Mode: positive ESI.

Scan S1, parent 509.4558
• 237.2215  100% C16H29O+
• 255.2317  53% C16H31O2+
• 219.2107  25% C16H27+
• 83.0855  19% C6H11+
• 238.2250  16%
• 121.1011  16% C9H13+
• 81.0695  15% C6H9+
• 97.1012  14% C7H13+
• 95.0856  14% C7H11+
• 135.1174  14% C10H15+
Annotation: Ion formula C32H61O4+; adduct and structure open. Observed at 15.6 min.

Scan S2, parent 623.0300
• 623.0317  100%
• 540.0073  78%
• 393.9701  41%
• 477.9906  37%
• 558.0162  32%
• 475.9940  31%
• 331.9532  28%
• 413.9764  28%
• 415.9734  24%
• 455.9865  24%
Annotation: No annotation. Observed at 12.1 min.

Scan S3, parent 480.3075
• 339.2892  100% C21H39O3+
• 480.3080  55% precursor
• 340.2933  22%
• 308.2956  20% C20H38NO+
• 462.2971  18% C23H45NO6P+ (H2O lost)
• 95.0857  14% C7H11+
• 98.9841  10% H4O4P+
• 81.0695  10% C6H9+
• 83.0855  9% C6H11+
• 97.1006  9% C7H13+
Annotation: Lipid: LPE 18:1 (C23H46NO7P, [M+H]+). Observed at 13.0 min.

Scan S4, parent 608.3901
• 467.3721  100% C28H51O5+
• 608.3917  43% precursor
• 468.3760  30%
• 121.1009  23% C9H13+
• 139.1114  18% C9H15O+
• 95.0854  16% C7H11+
• 97.1016  15% C7H13+
• 81.0693  13% C6H9+
• 93.0701  11% C7H9+
• 135.1160  9% C10H15+
Annotation: Ion formula C30H59NO9P+; adduct and structure open. Class: Glycerophospholipids. Observed at 13.1 min.

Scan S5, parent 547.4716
• 547.4713  100% precursor
• 95.0857  21% C7H11+
• 81.0699  15% C6H9+
• 83.0859  12% C6H11+
• 121.1007  12% C9H13+
• 109.1009  11% C8H13+
• 93.0695  11% C7H9+
• 135.1172  10% C10H15+
• 107.0855  9% C8H11+
• 97.1016  7% C7H13+
Annotation: Ion formula C35H63O4+; adduct and structure open. Class: Glycerolipids. Observed at 18.9 min.

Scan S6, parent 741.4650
• 195.0031  100% C3H9NaO6P+
• 741.4691  58% precursor
• 171.1377  27% C10H19O2+
• 118.0865  8%
• 95.0860  6% C7H11+
• 135.1170  4% C10H15+
• 237.2211  4% C16H29O+
• 176.9918  4%
• 121.1020  4%
• 81.0701  3%
Annotation: C38H71NaO10P+; most likely C38H71O10P as [M+Na]+. No structure assigned. Class: Glycerophospholipids. Observed at 19.0 min.

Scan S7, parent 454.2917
• 313.2735  100% C19H37O3+
• 454.2930  29% precursor
• 314.2779  18%
• 282.2787  17% C18H36NO+
• 436.2813  14% C21H43NO6P+ (H2O lost)
• 95.0857  9% C7H11+
• 85.1010  7% C6H13+
• 98.9842  6% H4O4P+
• 216.0630  5% C5H15NO6P+
• 393.2391  5% C19H38O6P+ (C2H7NO lost)
Annotation: Fragments are those of a lysophosphatidylethanolamine. Mass fits LPE 16:0, C21H44NO7P, as [M+H]+. The spectrum gives chain length, not branching or attachment site. Observed at 12.7 min.

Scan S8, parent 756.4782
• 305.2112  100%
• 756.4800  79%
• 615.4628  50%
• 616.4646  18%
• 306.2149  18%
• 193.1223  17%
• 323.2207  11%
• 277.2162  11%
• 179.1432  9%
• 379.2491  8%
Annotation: No confident match or formula. Observed at 15.5 min.

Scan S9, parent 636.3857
• 495.3676  100% C29H51O6+
• 636.3871  62% precursor
• 139.1116  53% C9H15O+
• 121.1010  35% C9H13+
• 496.3705  26%
• 185.1172  24% C10H17O3+
• 97.1010  16% C7H13+
• 203.1283  14% C10H19O4+
• 95.0856  13% C7H11+
• 241.1443  13% C13H21O4+
Annotation: Ion formula C31H59NO10P+; adduct and structure open. Class: Glycerophospholipids. Observed at 13.3 min.

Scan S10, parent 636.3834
• 495.3671  100% C29H51O6+
• 636.3857  70% precursor
• 139.1114  54% C9H15O+
• 121.1010  35% C9H13+
• 496.3719  29%
• 185.1169  23% C10H17O3+
• 203.1284  16% C10H19O4+
• 81.0697  16% C6H9+
• 241.1438  15% C13H21O4+
• 97.1008  15% C7H13+
Annotation: Ion formula C31H59NO10P+; adduct and structure open. Class: Glycerophospholipids. Observed at 13.3 min.

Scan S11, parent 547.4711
• 547.4719  100% precursor
• 95.0856  20% C7H11+
• 81.0697  18% C6H9+
• 121.1012  15% C9H13+
• 83.0853  12% C6H11+
• 135.1172  12% C10H15+
• 93.0701  10% C7H9+
• 97.1012  9% C7H13+
• 109.1013  7% C8H13+
• 107.0851  6% C8H11+
Annotation: Ion formula C35H63O4+; adduct and structure open. Class: Glycerolipids. Observed at 19.1 min.

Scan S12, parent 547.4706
• 547.4711  100% precursor
• 81.0698  17% C6H9+
• 95.0857  15% C7H11+
• 121.1010  13% C9H13+
• 93.0695  12% C7H9+
• 83.0855  10% C6H11+
• 135.1173  10% C10H15+
• 97.1006  10% C7H13+
• 109.1014  9% C8H13+
• 107.0861  8% C8H11+
Annotation: Ion formula C35H63O4+; adduct and structure open. Class: Glycerolipids. Observed at 18.9 min.

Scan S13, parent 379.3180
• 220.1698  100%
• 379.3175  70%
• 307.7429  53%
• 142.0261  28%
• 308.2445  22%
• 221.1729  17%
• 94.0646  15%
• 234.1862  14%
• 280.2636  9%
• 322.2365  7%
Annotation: No confident match or formula. Observed at 17.2 min.

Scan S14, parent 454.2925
• 313.2737  100% C19H37O3+
• 454.2927  28% precursor
• 314.2775  18%
• 282.2788  17% C18H36NO+
• 436.2820  12% C21H43NO6P+ (H2O lost)
• 85.1008  7% C6H13+
• 95.0854  7% C7H11+
• 393.2400  6% C19H38O6P+ (C2H7NO lost)
• 98.9838  6% H4O4P+
• 216.0634  6% C5H15NO6P+
Annotation: [M+H]+ of LPE 16:0, C21H44NO7P (rule-based lipid annotation). Branching and the place of the chain on the backbone are not determined. Observed at 12.7 min.

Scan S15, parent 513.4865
• 239.2371  100% C16H31O+
• 257.2480  79% C16H33O2+
• 95.0856  21% C7H11+
• 240.2409  14%
• 109.1014  12% C8H13+
• 85.1010  12% C6H13+
• 275.2573  12% C16H35O3+
• 258.2511  11%
• 71.0856  9% C5H11+
• 83.0862  8% C6H11+
Annotation: Ion formula C32H65O4+; adduct and structure open. Class: Fatty Acyls. Observed at 16.8 min.

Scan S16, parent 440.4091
• 440.4097  100% precursor
• 283.2628  48% C18H35O2+
• 102.0914  31% C5H12NO+
• 340.3211  23% C21H42NO2+
• 85.0651  10% C5H9O+
• 341.3233  7%
• 284.2660  5%
Annotation: C27H54NO3+; most likely C27H53NO3 as [M+H]+. No structure assigned. Class: Fatty Acyls. Observed at 14.8 min.
Possible structures for C27H53NO3 [M+H]+ (probability): CCCCCCCCCCCCCCCC(=O)OCCN1C(C)(C)CC(O)CC1(C)C (in silico): 21%; not listed: 79%

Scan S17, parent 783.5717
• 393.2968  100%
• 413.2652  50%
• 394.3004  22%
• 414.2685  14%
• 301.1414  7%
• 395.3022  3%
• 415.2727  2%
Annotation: No confident match or formula. Observed at 18.8 min.

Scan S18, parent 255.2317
• 219.2108  100% C16H27+ (2 H2O lost)
• 83.0853  84% C6H11+
• 237.2223  62% C16H29O+ (H2O lost)
• 93.0698  60% C7H9+
• 95.0855  60% C7H11+
• 97.1010  58% C7H13+
• 81.0698  55% C6H9+
• 107.0857  52% C8H11+
• 135.1175  50% C10H15+
• 121.1011  46% C9H13+
Annotation: Ion formula C16H31O2+; adduct and structure open. Observed at 15.6 min.

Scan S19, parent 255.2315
• 219.2106  100% C16H27+ (2 H2O lost)
• 83.0850  96% C6H11+
• 97.1010  75% C7H13+
• 95.0851  70% C7H11+
• 107.0850  66% C8H11+
• 97.0646  61% C6H9O+
• 88.0757  59%
• 93.0696  59% C7H9+
• 121.1011  56% C9H13+
• 81.0698  55% C6H9+
Annotation: Ion formula C16H31O2+; adduct and structure open. Class: Fatty Acyls. Observed at 15.6 min.

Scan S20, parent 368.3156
• 86.0964  100% C5H12N+
• 132.1016  77% C6H14NO2+
• 368.3141  12% precursor
• 95.0857  6% C7H11+
• 81.0694  5% C6H9+
• 69.0695  5% C5H9+
Annotation: [M+H]+ of FA 16:1 amide of leucine, C22H41NO3. Observed at 15.9 min.

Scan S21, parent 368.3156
• 132.1021  100% C6H14NO2+
• 86.0965  92% C5H12N+
• 368.3168  14% precursor
• 133.1062  6%
• 322.3098  5% C21H40NO+ (CH2O2 lost)
• 81.0699  4% C6H9+
• 87.1001  4%
• 95.0858  3% C7H11+
• 121.1028  3%
• 237.2235  3%
Annotation: C22H41NO3, seen as [M+H]+: FA 16:1 amide of leucine. Compound class: N-acyl amide. Observed at 15.6 min.

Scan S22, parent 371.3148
• 129.0545  100% C6H9O3+
• 101.0598  39% C5H9O2+
• 111.0441  32% C6H7O2+
• 147.0650  27% C6H11O4+
• 83.0487  5% C5H7O+
• 130.0575  5%
• 241.1801  4% C14H25O3+ from *C(=O)CCCCC(=O)OCC(CC)CCCC
• 102.0630  3%
Annotation: Level 2: Di(2-ethylhexyl) adipate | C22H42O4 | [M+H]+ | CCCCC(CC)COC(=O)CCCCC(=O)OCC(CC)CCCC. Class: Lipids and lipid-like molecules > Fatty Acyls. Observed at 18.7 min.

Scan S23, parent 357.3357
• 321.3149  100% C22H41O+ (2 H2O lost)
• 83.0854  87% C6H11+
• 97.1010  75% C7H13+
• 95.0853  67% C7H11+
• 81.0698  58% C6H9+
• 135.1169  54% C10H15+
• 85.1010  51% C6H13+
• 93.0698  50% C7H9+
• 107.0853  50% C8H11+
• 303.3042  50% C22H39+ (3 H2O lost)
Annotation: Level 3: related to the [M+H]+ ion of 16-hydroxypalmitic acid, O=C(O)CCCCCCCCCCCCCCCO, with +C6H12 (+84.0939 Da). Formula C22H44O3, [M+H]+. Most simply C6H12 more (longer chain), position undetermined. Treat the relationship as a lead only. Observed at 17.0 min.

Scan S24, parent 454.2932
• 313.2747  100% C19H37O3+
• 314.2776  16%
• 454.2931  12% precursor
• 282.2788  7% C18H36NO+
• 85.1007  6% C6H13+
Annotation: Ion formula C21H45NO7P+; adduct and structure open. Class: Glycerophospholipids. Observed at 12.5 min.

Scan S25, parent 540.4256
• 540.4243  100% precursor
• 283.2627  91% C18H35O2+
• 340.3205  81% C21H42NO2+
• 102.0910  76% C5H12NO+
• 123.1166  58% C9H15+
• 81.0697  23% C6H9+
• 341.3243  17%
• 284.2668  14%
• 84.0808  11% C5H10N+
• 128.1071  6% C7H14NO+
Annotation: Ion formula C31H58NO6+; adduct and structure open. Class: Fatty Acyls. Observed at 15.1 min.

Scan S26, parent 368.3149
• 132.1023  100% C6H14NO2+
• 86.0964  91% C5H12N+
• 368.3164  15% precursor
• 322.3124  7%
• 87.0998  6%
• 133.1057  6%
Annotation: FA 16:1 amide of leucine, C22H41NO3, [M+H]+ (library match). Class: N-acyl amide. Observed at 15.6 min.

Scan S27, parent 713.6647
• 339.3254  100% C22H43O2+
• 321.3151  26% C22H41O+
• 340.3291  23%
• 357.3356  18% C22H45O3+
• 303.3046  13% C22H39+
• 139.1117  11% C9H15O+
• 153.1280  10% C10H17O+
• 97.1011  10% C7H13+
• 85.1008  9% C6H13+
• 149.1332  9% C11H17+
Annotation: Ion formula C44H89O6+; adduct and structure open. Class: Fatty Acyls. Observed at 17.0 min.

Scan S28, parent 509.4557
• 237.2214  100% C16H29O+
• 255.2324  50% C16H31O2+
• 219.2108  26% C16H27+
• 83.0854  22% C6H11+
• 135.1169  21% C10H15+
• 97.1012  18% C7H13+
• 95.0851  17% C7H11+
• 238.2250  16%
• 121.1015  15% C9H13+
• 81.0698  13% C6H9+
Annotation: Ion formula C32H61O4+; adduct and structure open. Observed at 15.9 min.

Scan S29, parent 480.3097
• 339.2887  100% C21H39O3+
• 340.2926  26%
• 83.0851  14% C6H11+
• 95.0855  11% C7H11+
• 97.1010  11% C7H13+
• 121.1002  6% C9H13+
• 81.0692  5% C6H9+
Annotation: lysophosphatidylethanolamine; LPE 18:1; C23H46NO7P; [M+H]+. Observed at 12.8 min.

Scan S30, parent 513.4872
• 239.2368  100% C16H31O+
• 257.2471  70% C16H33O2+
• 95.0855  19% C7H11+
• 275.2570  15% C16H35O3+
• 258.2511  13%
• 240.2402  13%
• 109.1009  12% C8H13+
• 85.1014  10% C6H13+
• 71.0856  9% C5H11+
• 83.0853  8% C6H11+
Annotation: Ion formula C32H65O4+; adduct and structure open. Class: Fatty Acyls. Observed at 16.9 min.

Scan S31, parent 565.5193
• 265.2531  100% C18H33O+
• 283.2640  70% C18H35O2+
• 247.2427  22% C18H31+
• 266.2562  21%
• 97.1016  20% C7H13+
• 81.0697  19% C6H9+
• 109.1014  19% C8H13+
• 95.0857  18% C7H11+
• 149.1332  17% C11H17+
• 121.1015  15% C9H13+
Annotation: Ion formula C36H69O4+; adduct and structure open. Class: Fatty Acyls. Observed at 17.1 min.

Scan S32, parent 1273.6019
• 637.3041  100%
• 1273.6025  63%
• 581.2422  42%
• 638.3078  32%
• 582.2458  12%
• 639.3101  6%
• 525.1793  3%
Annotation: Unassigned. Observed at 16.7 min.

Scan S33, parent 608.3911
• 467.3728  100% C28H51O5+
• 608.3909  38% precursor
• 121.1010  36% C9H13+
• 139.1116  31% C9H15O+
• 468.3757  27%
• 97.1011  23% C7H13+
• 95.0855  22% C7H11+
• 81.0696  19% C6H9+
• 93.0695  15% C7H9+
• 83.0849  11% C6H11+
Annotation: Ion formula C30H59NO9P+; adduct and structure open. Class: Glycerophospholipids. Observed at 13.1 min.

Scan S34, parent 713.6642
• 339.3252  100% C22H43O2+
• 321.3152  30% C22H41O+
• 340.3282  22%
• 357.3363  20% C22H45O3+
• 303.3047  11% C22H39+
• 135.1170  9% C10H15+
• 149.1323  8% C11H17+
• 85.1009  7% C6H13+
• 97.1012  7% C7H13+
• 153.1269  7% C10H17O+
Annotation: Ion formula C44H89O6+; adduct and structure open. Class: Fatty Acyls. Observed at 17.0 min.

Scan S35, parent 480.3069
• 339.2895  100% C21H39O3+
• 480.3077  57% precursor
• 462.2974  25% C23H45NO6P+ (H2O lost)
• 308.2938  25% C20H38NO+
• 340.2930  23%
• 95.0856  18% C7H11+
• 83.0853  13% C6H11+
• 109.1005  9% C8H13+
• 81.0691  9% C6H9+
• 98.9829  9%
Annotation: Lipid: LPE 18:1 (C23H46NO7P, [M+H]+). Observed at 13.0 min.

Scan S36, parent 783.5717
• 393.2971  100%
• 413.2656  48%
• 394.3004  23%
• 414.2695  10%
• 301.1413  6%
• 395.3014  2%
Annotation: Not annotated. Observed at 18.8 min.

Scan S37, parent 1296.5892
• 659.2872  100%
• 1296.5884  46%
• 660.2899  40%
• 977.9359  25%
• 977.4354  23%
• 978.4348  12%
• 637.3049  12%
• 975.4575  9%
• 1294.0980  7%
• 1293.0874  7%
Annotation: Not annotated. Observed at 16.7 min.

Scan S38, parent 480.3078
• 339.2890  100% C21H39O3+
• 340.2928  22%
• 95.0854  14% C7H11+
• 83.0853  10% C6H11+
• 97.1014  10% C7H13+
• 81.0698  7% C6H9+
• 135.1166  7% C10H15+
• 69.0695  6% C5H9+
• 308.2931  6%
• 121.1000  5%
Annotation: Fragments are those of a lysophosphatidylethanolamine. Mass fits LPE 18:1, C23H46NO7P, as [M+H]+. Observed at 12.8 min.

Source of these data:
Species: Pseudoalteromonas
Mass spectrometer: impact II
Extract: dried (lyophilized) material
Material: bacterial culture from coral isolate
Tags: microbeMAAST, Burkholderia, Virbrio
